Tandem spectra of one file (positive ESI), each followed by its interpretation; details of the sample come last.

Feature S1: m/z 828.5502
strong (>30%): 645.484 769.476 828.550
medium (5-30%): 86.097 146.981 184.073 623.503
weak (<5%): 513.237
Ion C46H80NNaO8P+, likely [M+Na]+ of C46H80NO8P; structure open. Likely class: Glycerophospholipids. Confidence 0.97. Elutes at 8.2 min. Energy setting: 25.
Peak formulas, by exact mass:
- 86.097 = C5H12N+
- 146.981 = C2H5NaO4P+
- 769.476 = C43H71NaO8P+ (loss of C3H9N)
- 828.550 = C46H80NNaO8P+ precursor

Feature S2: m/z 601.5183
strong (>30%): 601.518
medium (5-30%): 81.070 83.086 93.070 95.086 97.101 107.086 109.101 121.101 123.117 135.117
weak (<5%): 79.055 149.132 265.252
Composition C39H69O4+; not identified further. Likely class: Glycerolipids. Confidence 1.00. Elutes at 8.2 min. Energy setting: 25.
Peak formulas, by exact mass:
- 79.055 = C6H7+
- 81.070 = C6H9+
- 83.086 = C6H11+
- 93.070 = C7H9+
- 95.086 = C7H11+
- 97.101 = C7H13+
- 107.086 = C8H11+
- 109.101 = C8H13+
- 121.101 = C9H13+
- 123.117 = C9H15+
- 135.117 = C10H15+
- 149.132 = C11H17+
- 601.518 = C39H69O4+ precursor

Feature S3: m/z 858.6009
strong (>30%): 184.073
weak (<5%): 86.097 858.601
Ion C50H85NO8P+, likely [M+H]+ of C50H84NO8P; structure open. Likely class: Glycerophospholipids. Confidence 0.98. Elutes at 8.2 min. Energy setting: 25.
Peak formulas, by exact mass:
- 86.097 = C5H12N+
- 184.073 = C5H15NO4P+
- 858.601 = C50H85NO8P+ precursor

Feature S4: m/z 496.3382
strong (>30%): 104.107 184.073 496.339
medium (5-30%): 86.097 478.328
LPC 16:0, C24H50NO7P, [M+H]+; lysophosphatidylcholine by its class-specific fragments. Branching and the place of the chain on the backbone are not determined. Elutes at 8.1 min. Energy setting: 25.
Peak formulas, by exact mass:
- 86.097 = C5H12N+
- 104.107 = C5H14NO+
- 184.073 = C5H15NO4P+
- 478.328 = C24H49NO6P+ (loss of H2O)
- 496.339 = C24H51NO7P+ precursor

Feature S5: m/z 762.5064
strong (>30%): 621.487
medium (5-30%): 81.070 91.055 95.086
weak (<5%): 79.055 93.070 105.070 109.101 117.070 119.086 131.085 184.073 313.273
Lipid: PE 38:7 (C43H72NO8P, [M+H]+). Elutes at 8.1 min. Energy setting: 25.
Peak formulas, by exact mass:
- 79.055 = C6H7+
- 81.070 = C6H9+
- 91.055 = C7H7+
- 93.070 = C7H9+
- 95.086 = C7H11+
- 131.085 = C10H11+
- 313.273 = C19H37O3+

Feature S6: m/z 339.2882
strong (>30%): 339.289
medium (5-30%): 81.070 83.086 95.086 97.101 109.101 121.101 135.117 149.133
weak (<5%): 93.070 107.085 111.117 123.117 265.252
Composition C21H39O3+; not identified further. Likely class: Glycerolipids. Possibly formed in the source. Confidence 1.00. Elutes at 8.2 min. Energy setting: 25.
Peak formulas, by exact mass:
- 81.070 = C6H9+
- 83.086 = C6H11+
- 93.070 = C7H9+
- 95.086 = C7H11+
- 97.101 = C7H13+
- 107.085 = C8H11+
- 109.101 = C8H13+
- 111.117 = C8H15+
- 121.101 = C9H13+
- 123.117 = C9H15+
- 135.117 = C10H15+
- 149.133 = C11H17+
- 265.252 = C18H33O+ (loss of C3H6O2)
- 339.289 = C21H39O3+ precursor

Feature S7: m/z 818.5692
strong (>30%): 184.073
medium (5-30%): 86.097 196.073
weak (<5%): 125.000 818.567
Composition C47H81NO8P+; not identified further. Likely class: Glycerophospholipids. Confidence 0.94. Elutes at 8.3 min. Energy setting: 25.
Peak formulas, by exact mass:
- 86.097 = C5H12N+
- 184.073 = C5H15NO4P+
- 196.073 = C6H15NO4P+
- 818.567 = C47H81NO8P+ precursor

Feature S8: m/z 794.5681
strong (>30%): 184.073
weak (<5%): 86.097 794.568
Ion C45H81NO8P+, likely [M+H]+ of C45H80NO8P; structure open. Likely class: Glycerophospholipids. Confidence 1.00. Elutes at 8.3 min. Energy setting: 25.
Peak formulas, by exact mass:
- 86.097 = C5H12N+
- 184.073 = C5H15NO4P+
- 794.568 = C45H81NO8P+ precursor

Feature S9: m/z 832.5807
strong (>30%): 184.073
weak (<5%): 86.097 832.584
Ion C48H83NO8P+, likely [M+H]+ of C48H82NO8P; structure open. Likely class: Glycerophospholipids. Confidence 0.99. Elutes at 8.3 min. Energy setting: 25.
Peak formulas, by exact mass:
- 86.097 = C5H12N+
- 184.073 = C5H15NO4P+
- 832.584 = C48H83NO8P+ precursor

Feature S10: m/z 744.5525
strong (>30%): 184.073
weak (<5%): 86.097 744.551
Ion C41H79NO8P+, likely [M+H]+ of C41H78NO8P; structure open. Likely class: Glycerophospholipids. Confidence 1.00. Elutes at 8.3 min. Energy setting: 25.
Peak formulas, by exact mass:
- 184.073 = C5H15NO4P+
- 744.551 = C41H79NO8P+ precursor

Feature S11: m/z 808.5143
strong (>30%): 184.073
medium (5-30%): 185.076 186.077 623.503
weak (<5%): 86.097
[M+H]+ of PS 38:6, C44H74NO10P. Confidence 0.96. Elutes at 8.2 min. Energy setting: 25.
Peak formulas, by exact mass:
- 86.097 = C5H12N+
- 184.073 = C5H15NO4P+

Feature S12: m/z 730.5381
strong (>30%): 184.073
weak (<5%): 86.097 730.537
Composition C40H77NO8P+; not identified further. Likely class: Glycerophospholipids. Confidence 1.00. Elutes at 8.1 min. Energy setting: 25.
Peak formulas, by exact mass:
- 184.073 = C5H15NO4P+
- 730.537 = C40H77NO8P+ precursor

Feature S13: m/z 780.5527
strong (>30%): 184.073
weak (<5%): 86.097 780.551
Ion C44H79NO8P+, likely [M+H]+ of C44H78NO8P; structure open. Likely class: Glycerophospholipids. Confidence 1.00. Elutes at 8.1 min. Energy setting: 25.
Peak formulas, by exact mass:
- 86.097 = C5H12N+
- 184.073 = C5H15NO4P+
- 780.551 = C44H79NO8P+ precursor

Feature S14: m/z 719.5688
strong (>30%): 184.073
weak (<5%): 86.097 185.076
Ion C39H80N2O7P+, likely [M+H]+ of C39H79N2O7P; structure open. Confidence 0.91. Elutes at 8.1 min. Energy setting: 25.
Peak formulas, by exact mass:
- 184.073 = C5H15NO4P+

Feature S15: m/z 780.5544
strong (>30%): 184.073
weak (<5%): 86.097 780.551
Ion C44H79NO8P+, likely [M+H]+ of C44H78NO8P; structure open. Likely class: Glycerophospholipids. Confidence 1.00. Elutes at 8.2 min. Energy setting: 25.
Peak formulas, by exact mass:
- 86.097 = C5H12N+
- 184.073 = C5H15NO4P+
- 780.551 = C44H79NO8P+ precursor

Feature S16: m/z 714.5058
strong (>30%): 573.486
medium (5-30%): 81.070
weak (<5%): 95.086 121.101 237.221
phosphatidylethanolamine; PE 34:3; C39H72NO8P; [M+H]+. Elutes at 8.2 min. Energy setting: 25.
Peak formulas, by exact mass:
- 81.070 = C6H9+
- 95.086 = C7H11+
- 573.486 = C37H65O4+

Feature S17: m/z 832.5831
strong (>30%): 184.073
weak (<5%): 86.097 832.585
Ion C48H83NO8P+, likely [M+H]+ of C48H82NO8P; structure open. Likely class: Glycerophospholipids. Confidence 0.99. Elutes at 8.1 min. Energy setting: 25.
Peak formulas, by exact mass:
- 86.097 = C5H12N+
- 184.073 = C5H15NO4P+
- 832.585 = C48H83NO8P+ precursor

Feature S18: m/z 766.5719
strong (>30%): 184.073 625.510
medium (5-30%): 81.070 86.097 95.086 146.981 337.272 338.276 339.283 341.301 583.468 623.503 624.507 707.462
Composition C44H81NO7P+; not identified further. Likely class: Glycerophospholipids. Confidence 0.96. Elutes at 8.2 min. Energy setting: 25.
Peak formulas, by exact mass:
- 81.070 = C6H9+
- 86.097 = C5H12N+
- 95.086 = C7H11+
- 184.073 = C5H15NO4P+

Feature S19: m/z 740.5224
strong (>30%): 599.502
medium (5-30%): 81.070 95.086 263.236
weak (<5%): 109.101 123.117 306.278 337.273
[M+H]+ of PE 36:4, C41H74NO8P (rule-based lipid annotation). Elutes at 8.3 min. Energy setting: 25.
Peak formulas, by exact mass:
- 81.070 = C6H9+
- 95.086 = C7H11+
- 109.101 = C8H13+
- 123.117 = C9H15+
- 263.236 = C18H31O+
- 599.502 = C39H67O4+

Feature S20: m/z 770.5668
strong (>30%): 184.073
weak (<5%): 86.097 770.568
Composition C43H81NO8P+; not identified further. Likely class: Glycerophospholipids. Confidence 0.99. Elutes at 8.3 min. Energy setting: 25.
Peak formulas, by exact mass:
- 184.073 = C5H15NO4P+
- 770.568 = C43H81NO8P+ precursor

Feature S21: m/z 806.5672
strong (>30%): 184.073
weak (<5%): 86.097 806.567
[M+H]+ of PC 38:6, C46H80NO8P. Confidence 0.97. Elutes at 8.2 min. Energy setting: 25.
Peak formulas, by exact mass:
- 86.097 = C5H12N+
- 184.073 = C5H15NO4P+
- 806.567 = C46H81NO8P+ precursor

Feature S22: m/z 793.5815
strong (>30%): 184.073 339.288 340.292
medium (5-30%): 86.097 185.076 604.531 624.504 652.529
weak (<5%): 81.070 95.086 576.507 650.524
No annotation. Elutes at 8.2 min. Energy setting: 25.

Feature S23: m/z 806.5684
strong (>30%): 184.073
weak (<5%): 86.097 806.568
[M+H]+ of PC 38:6, C46H80NO8P. Confidence 0.97. Elutes at 8.3 min. Energy setting: 25.
Peak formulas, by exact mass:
- 86.097 = C5H12N+
- 184.073 = C5H15NO4P+
- 806.568 = C46H81NO8P+ precursor

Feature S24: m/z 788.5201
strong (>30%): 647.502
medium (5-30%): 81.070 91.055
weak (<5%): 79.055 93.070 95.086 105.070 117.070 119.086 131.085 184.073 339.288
Fragments are those of a phosphatidylethanolamine. Mass fits PE 40:8, C45H74NO8P, as [M+H]+. Elutes at 8.1 min. Energy setting: 25.
Peak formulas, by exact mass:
- 79.055 = C6H7+
- 81.070 = C6H9+
- 91.055 = C7H7+
- 93.070 = C7H9+
- 95.086 = C7H11+

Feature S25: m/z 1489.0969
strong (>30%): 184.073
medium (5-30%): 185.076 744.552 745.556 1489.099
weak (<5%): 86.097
No annotation. Elutes at 8.2 min. Energy setting: 25.

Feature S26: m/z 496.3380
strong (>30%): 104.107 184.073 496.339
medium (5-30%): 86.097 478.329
Fragments are those of a lysophosphatidylcholine. Mass fits LPC 16:0, C24H50NO7P, as [M+H]+. Elutes at 8.2 min. Energy setting: 25.
Peak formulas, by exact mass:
- 86.097 = C5H12N+
- 104.107 = C5H14NO+
- 184.073 = C5H15NO4P+
- 478.329 = C24H49NO6P+ (loss of H2O)
- 496.339 = C24H51NO7P+ precursor

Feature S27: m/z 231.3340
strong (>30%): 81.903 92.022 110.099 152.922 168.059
Not annotated. Elutes at 8.3 min. Energy setting: 25.

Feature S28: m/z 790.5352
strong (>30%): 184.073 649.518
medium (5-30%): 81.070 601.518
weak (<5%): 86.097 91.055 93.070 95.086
Composition C45H77NO8P+; not identified further. Likely class: Glycerophospholipids. Confidence 1.00. Elutes at 8.3 min. Energy setting: 25.
Peak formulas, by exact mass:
- 81.070 = C6H9+
- 95.086 = C7H11+
- 184.073 = C5H15NO4P+
- 601.518 = C39H69O4+

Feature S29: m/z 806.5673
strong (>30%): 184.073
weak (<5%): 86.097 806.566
[M+H]+ of PC 38:6, C46H80NO8P. Confidence 0.97. Elutes at 8.1 min. Energy setting: 25.
Peak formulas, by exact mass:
- 86.097 = C5H12N+
- 184.073 = C5H15NO4P+
- 806.566 = C46H81NO8P+ precursor

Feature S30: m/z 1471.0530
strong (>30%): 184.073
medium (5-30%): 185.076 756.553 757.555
Not annotated. Elutes at 8.2 min. Energy setting: 25.

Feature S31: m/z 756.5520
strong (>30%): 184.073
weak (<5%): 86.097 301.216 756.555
Ion C42H79NO8P+, likely [M+H]+ of C42H78NO8P; structure open. Likely class: Glycerophospholipids. Confidence 0.95. Elutes at 8.3 min. Energy setting: 25.
Peak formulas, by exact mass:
- 184.073 = C5H15NO4P+
- 301.216 = C20H29O2+
- 756.555 = C42H79NO8P+ precursor

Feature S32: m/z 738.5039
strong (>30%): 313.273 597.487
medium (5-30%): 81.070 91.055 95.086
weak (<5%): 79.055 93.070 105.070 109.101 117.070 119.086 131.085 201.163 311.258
[M+H]+ of PE 36:5, C41H72NO8P (rule-based lipid annotation). Elutes at 8.3 min. Energy setting: 25.
Peak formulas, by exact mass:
- 79.055 = C6H7+
- 81.070 = C6H9+
- 91.055 = C7H7+
- 93.070 = C7H9+
- 95.086 = C7H11+
- 109.101 = C8H13+
- 117.070 = C9H9+
- 119.086 = C9H11+
- 131.085 = C10H11+
- 201.163 = C15H21+
- 311.258 = C19H35O3+
- 313.273 = C19H37O3+

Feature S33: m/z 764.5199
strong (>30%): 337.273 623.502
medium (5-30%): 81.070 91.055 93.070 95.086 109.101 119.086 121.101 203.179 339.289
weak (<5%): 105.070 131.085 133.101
PE 38:6, C43H74NO8P, [M+H]+; phosphatidylethanolamine by its class-specific fragments. Sum composition; the individual chains are not resolved. Elutes at 8.2 min. Energy setting: 25.
Peak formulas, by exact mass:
- 81.070 = C6H9+
- 91.055 = C7H7+
- 93.070 = C7H9+
- 95.086 = C7H11+
- 105.070 = C8H9+
- 109.101 = C8H13+
- 119.086 = C9H11+
- 121.101 = C9H13+
- 131.085 = C10H11+
- 133.101 = C10H13+
- 203.179 = C15H23+
- 337.273 = C21H37O3+
- 339.289 = C21H39O3+

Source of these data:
Source: Mus musculus
MS platform: Thermo Q Exactive Plus Orbitrap
Run details: genotype: wild type; material: liver; method: positive mode, reversed phase C18; treatment: 24 h fasting, no NAC; chromatography: Reversed phase; ACQUITY UPLC CSH C18 (100 x 2.1mm,1.7um)
Dataset: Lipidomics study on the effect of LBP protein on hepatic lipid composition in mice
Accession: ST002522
